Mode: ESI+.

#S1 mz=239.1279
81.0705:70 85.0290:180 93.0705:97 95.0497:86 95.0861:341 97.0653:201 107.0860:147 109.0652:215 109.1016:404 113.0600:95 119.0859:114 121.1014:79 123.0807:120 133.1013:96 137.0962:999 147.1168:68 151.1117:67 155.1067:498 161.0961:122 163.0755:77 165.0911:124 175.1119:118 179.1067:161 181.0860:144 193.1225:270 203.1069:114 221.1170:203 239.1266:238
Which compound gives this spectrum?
Ion formula C13H19O4+; adduct and structure open. It comes off at 341 s.
Assigned peaks: 81.0705 C6H9+; 85.0290 C4H5O2+; 93.0705 C7H9+; 95.0497 C6H7O+; 95.0861 C7H11+; 97.0653 C6H9O+; 107.0860 C8H11+; 109.0652 C7H9O+; 109.1016 C8H13+; 113.0600 C6H9O2+; 119.0859 C9H11+; 121.1014 C9H13+; 123.0807 C8H11O+; 133.1013 C10H13+; 137.0962 C9H13O+; 147.1168 C11H15+; 151.1117 C10H15O+; 155.1067 C9H15O2+; 161.0961 C11H13O+; 163.0755 C10H11O2+; 165.0911 C10H13O2+; 175.1119 C12H15O+; 179.1067 C11H15O2+; 181.0860 C10H13O3+; 193.1225 C12H17O2+; 203.1069 C13H15O2+; 221.1170 C13H17O3+; 239.1266 C13H19O4+ (precursor)

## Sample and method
Source given for the study: Lingulodinium
MS platform: Q Exactive
Study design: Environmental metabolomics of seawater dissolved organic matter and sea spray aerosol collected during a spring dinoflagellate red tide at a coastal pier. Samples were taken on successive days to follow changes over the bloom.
Setting: coastal pier, red tide bloom
Method: positive mode
Material: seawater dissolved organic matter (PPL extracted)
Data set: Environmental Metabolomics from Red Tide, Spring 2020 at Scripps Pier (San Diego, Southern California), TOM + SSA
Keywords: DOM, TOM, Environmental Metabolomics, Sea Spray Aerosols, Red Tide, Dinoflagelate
